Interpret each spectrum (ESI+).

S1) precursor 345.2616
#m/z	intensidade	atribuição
67.0540	15	C5H7+
69.0696	12	C5H9+
81.0695	17	C6H9+
83.0851	12	C6H11+
93.0694	20	C7H9+
95.0850	19	C7H11+
97.1006	10	C7H13+
107.0849	15	C8H11+
109.1005	12	C8H13+
119.0848	9	C9H11+
121.1005	34	C9H13+
133.1005	12	C10H13+
135.1161	22	C10H15+
147.1160	10	C11H15+
149.1319	9	C11H17+
161.1315	11	C12H17+
217.1940	15	C16H25+
227.1783	10	C17H23+
235.2043	19	C16H27O+
245.1897	9
263.1991	100	C17H27O2+ loss of C2H10O3
295.2255	19	C18H31O3+ loss of CH6O2
Interpretation: Likely formula C19H36O5 ([M+H]+, ion C19H37O5+). Likely class: Fatty Acyls. Elutes at 10.4 min.

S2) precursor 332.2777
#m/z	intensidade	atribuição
58.0651	29
67.0540	10	C5H7+
71.0488	17	C4H7O+
71.0852	32	C5H11+
72.9236	7
81.0695	8	C6H9+
91.0537	94	C7H7+
93.0695	9	C7H9+
95.0851	26	C7H11+
99.0799	65	C6H11O+
109.1006	36	C8H13+
119.0849	34	C9H11+
135.1163	15	C10H15+
137.0954	99	C9H13O+
153.1263	9	C10H17O+
169.1213	42	C10H17O2+
187.1319	8	C10H19O3+
201.1474	100	C11H21O3+
233.1885	7	C16H25O+ loss of C2H13NO3
240.2673	51	C16H34N+ loss of C2H4O4
251.1992	60	C16H27O2+ loss of C2H11NO2
283.2249	28	C17H31O3+ loss of CH7NO
Interpretation: Best ion formula, uncertain: C18H38NO4+. Elutes at 10.3 min.

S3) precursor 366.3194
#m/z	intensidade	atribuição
57.0699	26	C4H9+
69.0696	5	C5H9+
71.0852	24	C5H11+
81.0694	8	C6H9+
83.0849	5	C6H11+
85.1006	18	C6H13+
89.0592	100
95.0850	7	C7H11+
97.1007	4	C7H13+
99.1163	4
107.0696	6	C4H11O3+
107.0849	4
109.1007	7	C8H13+
133.0852	41
135.1163	4
151.0957	6	C6H15O4+
177.1113	10
195.1217	54	C8H19O5+
303.2655	4
331.2608	11
348.2896	7
349.2926	27	C19H41O5+ loss of NH3
Interpretation: Likely formula C19H40O5 ([M+NH4]+, ion C19H44NO5+). Likely class: Organooxygen compounds. Elutes at 10.3 min.
Possible structures for C19H40O5 [M+NH4]+ (probability): 2-[2-[2-(2-undecoxyethoxy)ethoxy]ethoxy]ethanol, CCCCCCCCCCCOCCOCCOCCOCCO (0.50); 2-[2-[2-[2-(9-methyldecoxy)ethoxy]ethoxy]ethoxy]ethanol, CC(C)CCCCCCCCOCCOCCOCCOCCO (0.04); something else (0.46)

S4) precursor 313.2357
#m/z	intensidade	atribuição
57.0699	45	C4H9+
67.0540	24	C5H7+
69.0696	42	C5H9+
71.0852	30	C5H11+
81.0695	50	C6H9+
83.0850	41	C6H11+
93.0694	22	C7H9+
95.0850	61	C7H11+
97.1007	28	C7H13+
107.0849	26	C8H11+
109.1006	45	C8H13+
121.1004	30	C9H13+
123.1161	36	C9H15+
133.1004	29	C10H13+
135.1161	22	C10H15+
147.1161	26	C11H15+
217.1938	28	C16H25+ loss of C2H8O4
235.2043	35	C16H27O+ loss of C2H6O3
263.1994	100	C17H27O2+ loss of CH6O2
281.2106	24	C17H29O3+ loss of CH4O
295.2260	34	C18H31O3+ loss of H2O
299.2205	32
Interpretation: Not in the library, but it fragments like Acaranoic acid (CCCCCCCCCCC1CC(C(=O)O)C(C)C(=O)O1) offset by +14.0157 = +CH2. That gives C18H32O4 ([M+H]+). Likely change: one more CH2 (methylated form or homolog). The formula is firmer than the structure. Elutes at 10.3 min.

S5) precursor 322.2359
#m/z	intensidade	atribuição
57.0699	16	C4H9+
67.0540	7	C5H7+
71.0852	60	C5H11+
85.1006	12	C6H13+
89.0592	71
97.1007	19	C7H13+
99.0799	47	C6H11O+
107.0697	6	C4H11O3+
107.0849	14	C8H11+
125.0954	34	C8H13O+
133.0852	11
135.0797	11	C9H11O+
138.1270	7	C9H16N+
151.0956	75
153.0902	10	C9H13O2+
164.1061	38	C10H14NO+
192.1372	100	C12H18NO+
203.1267	25
224.1632	11	C13H22NO2+ loss of C6H10O
262.2150	8	C17H28NO+ loss of C2H4O2
290.2098	78	C18H28NO2+ loss of CH4O
322.2360	61	C19H32NO3+ (precursor)
Interpretation: Likely formula C19H31NO3 ([M+H]+, ion C19H32NO3+). Elutes at 10.3 min.

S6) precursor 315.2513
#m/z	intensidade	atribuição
55.0543	35	C4H7+
67.0540	7	C5H7+
69.0695	18	C5H9+
81.0695	13	C6H9+
83.0850	38	C6H11+
93.0694	7	C7H9+
95.0850	14	C7H11+
97.1007	100	C7H13+
107.0849	5	C8H11+
109.1006	13	C8H13+
111.0798	22	C7H11O+
121.1005	11	C9H13+
123.1161	8	C9H15+
129.1267	38	C8H17O+
135.1162	8	C10H15+
139.0747	15	C8H11O2+
157.0851	8	C8H13O3+
189.1110	26	C9H17O4+
205.1941	13	C15H25+
215.1781	6	C16H23+
233.1885	13	C16H25O+ loss of C2H10O3
251.1993	22	C16H27O2+ loss of C2H8O2
Interpretation: The ion is C18H35O4+. Elutes at 10.4 min.

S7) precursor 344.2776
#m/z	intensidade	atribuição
57.0698	6	C4H9+
69.0696	7	C5H9+
71.0852	4	C5H11+
81.0694	8	C6H9+
83.0850	6	C6H11+
93.0692	4
95.0850	8	C7H11+
97.1006	5	C7H13+
109.1006	5	C8H13+
119.0848	4	C9H11+
121.1004	5	C9H13+
123.1162	6	C9H15+
141.1266	8	C9H17O+
149.1316	4	C11H17+
231.2090	7	C17H27+
249.2199	24	C17H29O+ loss of C2H9NO3
259.2042	4	C18H27O+ loss of CH11NO3
277.2148	100	C18H29O2+ loss of CH9NO2
295.2251	13	C18H31O3+ loss of CH7NO
309.2408	13	C19H33O3+ loss of H2O + NH3
313.2349	8	C18H33O4+ loss of CH5N
327.2534	4
Interpretation: The ion is C19H38NO4+. Elutes at 10.4 min.

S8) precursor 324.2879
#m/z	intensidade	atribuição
57.0699	10	C4H9+
67.0540	28	C5H7+
69.0696	24	C5H9+
71.0852	8	C5H11+
81.0695	47	C6H9+
83.0851	17	C6H11+
93.0694	15	C7H9+
95.0850	53	C7H11+
97.1007	9	C7H13+
107.0850	11	C8H11+
109.1006	29	C8H13+
121.1006	19	C9H13+
123.1162	17	C9H15+
135.1162	16	C10H15+
137.1317	7	C10H17+
149.1314	9	C11H17+
153.1264	15	C10H17O+
194.1253	7
279.2665	10	C19H35O+ loss of CH3NO
289.2510	14	C20H33O+ loss of H2O + NH3
307.2615	100	C20H35O2+ loss of NH3
324.2887	26	C20H38NO2+ (precursor)
Interpretation: The ion is C20H38NO2+. Elutes at 10.4 min.

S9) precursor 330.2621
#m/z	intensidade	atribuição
57.0699	17	C4H9+
69.0696	12	C5H9+
81.0695	14	C6H9+
83.0850	14	C6H11+
90.0545	100	C3H8NO2+
95.0849	12	C7H11+
97.1006	13	C7H13+
107.0849	9	C8H11+
109.1007	14	C8H13+
121.1004	13	C9H13+
123.1162	13	C9H15+
127.1110	9	C8H15O+
135.1160	11	C10H15+
235.2042	12	C16H27O+ loss of C2H9NO3
245.1884	9	C17H25O+ loss of CH11NO3
263.1992	58	C17H27O2+ loss of CH9NO2
277.2151	11	C18H29O2+ loss of 2 H2O + NH3
280.2336	12
281.2101	13	C17H29O3+ loss of CH7NO
295.2253	29	C18H31O3+ loss of H2O + NH3
299.2198	31	C17H31O4+ loss of CH5N
312.2523	18	C18H34NO3+ loss of H2O
Interpretation: The ion is C18H36NO4+. Elutes at 10.2 min.

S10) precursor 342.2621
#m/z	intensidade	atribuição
67.0541	6	C5H7+
69.0696	11	C5H9+
81.0331	30	C5H5O+
81.0694	9	C6H9+
83.0487	9	C5H7O+
83.0851	5	C6H11+
95.0851	8	C7H11+
107.0849	8	C8H11+
109.1006	10	C8H13+
123.1163	6	C9H15+
125.0954	100	C8H13O+
133.1004	6	C10H13+
135.1161	6	C10H15+
139.1111	70	C9H15O+
151.0748	6	C9H11O2+
179.1057	43	C11H15O2+
187.1318	10	C10H19O3+
211.1317	32	C12H19O3+
233.1513	6
265.1787	22	C16H25O3+ loss of C3H11NO
275.1985	10	C18H27O2+ loss of CH9NO2
293.2093	11	C18H29O3+ loss of CH7NO
Interpretation: The ion is C19H36NO4+. Elutes at 10.2 min.

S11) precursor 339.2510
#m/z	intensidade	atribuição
55.0542	21	C4H7+
67.0540	18	C5H7+
69.0696	13	C5H9+
71.0852	36	C5H11+
81.0694	21	C6H9+
83.0850	31	C6H11+
93.0694	17	C7H9+
95.0851	17	C7H11+
97.1007	78	C7H13+
99.0799	34	C6H11O+
107.0849	37	C8H11+
109.1006	17	C8H13+
125.0954	100	C8H13O+
135.0797	22	C9H11O+
149.0955	15	C10H13O+
153.0902	22	C9H13O2+
177.1264	16	C12H17O+
203.1266	52	C10H19O4+
275.1992	34	C18H27O2+ loss of C2H8O2
289.2150	14	C19H29O2+ loss of CH6O2
307.2255	22	C19H31O3+ loss of CH4O
339.2496	23	C20H35O4+ (precursor)
Interpretation: The ion is C20H35O4+. Elutes at 10.4 min.

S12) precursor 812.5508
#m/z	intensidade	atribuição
57.0336	2
57.0699	14	C4H9+
67.0539	3
69.0696	3
71.0852	15	C5H11+
81.0695	7	C6H9+
83.0851	8	C6H11+
85.1007	10	C6H13+
89.0591	3
95.0850	12	C7H11+
97.1007	5	C7H13+
109.0278	2
109.1006	7	C8H13+
123.1161	4
127.0383	2
191.0002	3
239.2355	12	C16H31O+
257.2459	4
313.2719	100	C19H37O3+
465.2498	4	C22H41O8S+
539.2858	12	C25H47O10S+
551.5004	39	C35H67O4+
Interpretation: [M+NH4]+ of SQDG 16:0_16:0, C41H78O12S (rule-based lipid annotation). The spectrum gives chain length, not branching or attachment site. Elutes at 10.3 min.

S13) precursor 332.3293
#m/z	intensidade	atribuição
58.0651	13	C3H8N+
67.0540	2	C5H7+
71.0487	3
71.0852	6	C5H11+
72.0890	3
83.0850	2	C6H11+
91.0538	39	C7H7+
95.0850	6	C7H11+
99.0799	12
109.1006	8	C8H13+
119.0850	6	C9H11+
135.1162	3	C10H15+
137.0955	19
153.1269	2
169.1214	9
187.1321	2
201.1475	22
233.1889	2
240.2672	21	C16H34N+ loss of C7H8
251.1992	13
283.2252	5
332.3294	100	C23H42N+ (precursor)
Interpretation: The ion is C23H42N+. Likely class: Benzene and substituted derivatives. Elutes at 10.3 min.

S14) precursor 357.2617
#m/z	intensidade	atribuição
67.0540	25	C5H7+
69.0695	18	C5H9+
81.0694	60	C6H9+
83.0851	17	C6H11+
93.0693	16	C7H9+
95.0850	66	C7H11+
97.1007	15	C7H13+
107.0849	19	C8H11+
109.1006	52	C8H13+
121.1005	31	C9H13+
123.1161	23	C9H15+
133.1005	20	C10H13+
135.1161	27	C10H15+
147.1160	16	C11H15+
149.1317	13	C11H17+
229.1938	26	C17H25+
247.2042	33	C17H27O+
265.2148	23	C17H29O2+ loss of C3H8O3
275.1991	69	C18H27O2+ loss of C2H10O3
279.2305	48	C18H31O2+ loss of C2H6O3
293.2094	100	C18H29O3+ loss of C2H8O2
307.2615	14
Interpretation: Likely formula C20H36O5 ([M+H]+, ion C20H37O5+). Elutes at 10.3 min.

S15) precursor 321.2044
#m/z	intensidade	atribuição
67.0540	10	C5H7+
69.0696	9	C5H9+
81.0694	17	C6H9+
83.0851	14	C6H11+
93.0694	20	C7H9+
95.0850	22	C7H11+
97.0643	28	C6H9O+
107.0850	12	C8H11+
109.1007	17	C8H13+
111.0799	18	C7H11O+
121.1004	11	C9H13+
139.0747	13	C8H11O2+
157.0849	12	C8H13O3+
163.0743	14	C10H11O2+
177.0901	15	C11H13O2+
193.1214	9	C12H17O2+
233.1523	100	C15H21O2+ loss of C4H8O2
243.1731	15	C17H23O+ loss of C2H6O3
261.1838	12	C17H25O2+ loss of C2H4O2
289.1785	84	C18H25O3+ loss of CH4O
303.2300	13
321.2041	17	C19H29O4+ (precursor)
Interpretation: The ion is C19H29O4+. Elutes at 10.2 min.

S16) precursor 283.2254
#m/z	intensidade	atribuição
57.0699	55	C4H9+
67.0540	34	C5H7+
69.0696	44	C5H9+
71.0852	48	C5H11+
81.0694	62	C6H9+
83.0851	38	C6H11+
85.0643	39	C5H9O+
85.1007	41	C6H13+
93.0694	32	C7H9+
95.0850	100	C7H11+
99.0798	33	C6H11O+
107.0849	43	C8H11+
109.1006	86	C8H13+
121.1005	57	C9H13+
123.1161	45	C9H15+
135.1161	61	C10H15+
169.1578	37	C11H21O+
205.1938	40	C15H25+ loss of C2H6O3
209.1889	30	C14H25O+ loss of C3H6O2
233.1888	32	C16H25O+ loss of CH6O2
251.1992	60	C16H27O2+ loss of CH4O
283.2263	56	C17H31O3+ (precursor)
Interpretation: The ion is C17H31O3+. Elutes at 10.2 min.

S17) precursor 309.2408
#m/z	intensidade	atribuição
67.0540	24	C5H7+
69.0696	19	C5H9+
71.0852	23	C5H11+
81.0695	33	C6H9+
83.0851	20	C6H11+
93.0694	26	C7H9+
95.0851	34	C7H11+
97.1007	19	C7H13+
99.0800	24	C6H11O+
107.0849	25	C8H11+
109.1006	25	C8H13+
121.1006	24	C9H13+
125.0954	19	C8H13O+
133.1006	19	C10H13+
135.1161	21	C10H15+
137.0591	24	C8H9O2+
147.1161	20	C11H15+
151.1109	19	C10H15O+
249.1837	19	C16H25O2+ loss of C3H8O
277.1785	70
277.2146	100	C18H29O2+ loss of CH4O
309.2393	32	C19H33O3+ (precursor)
Interpretation: The ion is C19H33O3+. Elutes at 10.2 min.

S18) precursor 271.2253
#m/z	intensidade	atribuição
57.0699	39	C4H9+
67.0540	22	C5H7+
69.0696	40	C5H9+
81.0694	41	C6H9+
83.0850	32	C6H11+
85.0643	58	C5H9O+
95.0850	55	C7H11+
97.1006	40	C7H13+
99.0799	17	C6H11O+
109.1006	45	C8H13+
111.1161	20	C8H15+
121.1004	27	C9H13+
123.1161	42	C9H15+
133.1004	19	C10H13+
137.1317	25	C10H17+
147.1160	16	C11H15+
149.0589	25
193.1942	38	C14H25+ loss of C2H6O3
203.1784	42	C15H23+ loss of CH8O3
211.2042	22	C14H27O+ loss of C2H4O2
221.1889	24	C15H25O+ loss of CH6O2
257.2096	100	C15H29O3+ loss of CH2
Interpretation: The ion is C16H31O3+. Likely class: Fatty Acyls. Elutes at 10.4 min.

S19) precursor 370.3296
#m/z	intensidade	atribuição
57.0699	16	C4H9+
67.0540	31	C5H7+
69.0696	15	C5H9+
71.0852	21	C5H11+
71.8778	10
81.0694	52	C6H9+
83.0850	19	C6H11+
93.0694	8	C7H9+
95.0850	60	C7H11+
97.1006	15	C7H13+
107.0848	10	C8H11+
109.1006	38	C8H13+
121.1006	12	C9H13+
123.1160	22	C9H15+
135.1161	9	C10H15+
137.1320	12	C10H17+
141.1266	10	C9H17O+
163.1471	9	C12H19+
227.1259	11
317.2818	14	C22H37O+ loss of 2 H2O + NH3
335.2924	100	C22H39O2+ loss of H2O + NH3
352.3187	34	C22H42NO2+ loss of H2O
Interpretation: The ion is C22H44NO3+. Elutes at 10.4 min.

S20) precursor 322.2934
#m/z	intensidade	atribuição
57.0699	24	C4H9+
67.0539	3
71.0852	44	C5H11+
81.0694	5	C6H9+
85.1007	18	C6H13+
89.0592	84
93.0695	3
97.1006	8	C7H13+
99.0799	22	C6H11O+
107.0697	6	C4H11O3+
107.0850	7	C8H11+
125.0954	13	C8H13O+
133.0853	13
135.0798	5
151.0957	100	C6H15O4+
153.0903	4
164.1062	15
192.1373	48
203.1266	10
224.1635	5
262.2161	4
290.2100	30
Interpretation: Likely formula C17H36O4 ([M+NH4]+, ion C17H40NO4+). Likely class: Organooxygen compounds. Elutes at 10.3 min.

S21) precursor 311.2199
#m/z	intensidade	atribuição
67.0540	21	C5H7+
69.0696	19	C5H9+
81.0694	40	C6H9+
83.0487	22	C5H7O+
83.0850	15	C6H11+
93.0694	20	C7H9+
95.0850	56	C7H11+
97.1006	14	C7H13+
107.0849	24	C8H11+
109.1006	34	C8H13+
111.0434	88	C6H7O2+
121.1004	36	C9H13+
123.1161	17	C9H15+
133.1004	14	C10H13+
135.1161	25	C10H15+
205.1940	17	C15H25+
223.2043	81	C15H27O+ loss of C3H4O3
233.1887	15	C16H25O+ loss of C2H6O3
251.1991	52	C16H27O2+ loss of C2H4O2
261.1834	21	C17H25O2+ loss of CH6O2
279.1942	88	C17H27O3+ loss of CH4O
297.2045	100	C17H29O4+ loss of CH2
Interpretation: The ion is C18H31O4+. Elutes at 10.4 min.

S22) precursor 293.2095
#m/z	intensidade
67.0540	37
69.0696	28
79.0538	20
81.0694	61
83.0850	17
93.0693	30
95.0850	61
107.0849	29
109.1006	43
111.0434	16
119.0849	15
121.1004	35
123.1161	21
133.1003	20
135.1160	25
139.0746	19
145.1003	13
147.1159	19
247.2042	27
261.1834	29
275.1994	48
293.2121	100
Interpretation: No annotation. Elutes at 10.3 min.

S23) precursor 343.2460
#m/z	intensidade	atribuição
67.0540	6	C5H7+
69.0696	4	C5H9+
81.0695	9	C6H9+
83.0488	5	C5H7O+
85.0279	4	C4H5O2+
93.0694	6	C7H9+
95.0850	14	C7H11+
107.0850	7	C8H11+
109.1006	9	C8H13+
111.0434	27	C6H7O2+
121.1005	11	C9H13+
123.1161	5	C9H15+
133.1006	4	C10H13+
135.1162	6	C10H15+
205.1940	6	C15H25+
215.1781	6	C16H23+
223.2044	36	C15H27O+
233.1885	7	C16H25O+
251.1992	24	C16H27O2+ loss of C3H8O3
261.1836	11	C17H25O2+ loss of C2H10O3
279.1940	51	C17H27O3+ loss of C2H8O2
297.2046	100	C17H29O4+ loss of C2H6O
Interpretation: Likely formula C19H34O5 ([M+H]+, ion C19H35O5+). Likely class: Fatty Acyls. Elutes at 10.4 min.

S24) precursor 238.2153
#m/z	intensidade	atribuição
69.0695	1
82.0647	2
83.0849	1
93.0693	2
95.0850	2
97.1008	2
100.1115	11	C6H14N+
110.0958	1
111.1161	1
121.1005	15	C9H13+
138.1271	70	C9H16N+
220.2046	1
238.2152	100	C15H28NO+ (precursor)
Interpretation: Likely formula C15H27NO ([M+H]+, ion C15H28NO+). Elutes at 10.2 min.

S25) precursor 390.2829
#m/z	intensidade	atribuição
67.0540	7	C5H7+
81.0695	12	C6H9+
83.0850	12	C6H11+
93.0693	8	C7H9+
95.0851	9	C7H11+
97.1007	26	C7H13+
107.0849	14	C8H11+
121.1004	23	C9H13+
125.0954	52	C8H13O+
135.0798	11	C9H11O+
135.1160	7	C10H15+
139.1110	32	C9H15O+
153.0901	12	C9H13O2+
157.1214	12	C9H17O2+
171.1370	8	C10H19O2+
189.1111	22	C9H17O4+
203.1266	100	C10H19O4+
217.1422	49	C11H21O4+
249.1833	12
291.2299	17	C19H31O2+ loss of CH9NO4
323.2563	14
359.2413	16	C19H35O6+ loss of CH5N
Interpretation: The ion is C20H40NO6+. Elutes at 10.4 min.

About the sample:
Listed for the study as a whole: environmental samples, Synechococcus
Mass spectrometer: Q Exactive Plus
Preparation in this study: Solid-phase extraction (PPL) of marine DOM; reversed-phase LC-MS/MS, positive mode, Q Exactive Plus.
Method: positive mode MS2, Q Exactive Plus
Material: marine dissolved organic matter mixed with algal extract
Title: DOM Inter-Laboratory-LCMS-2021-Lab030
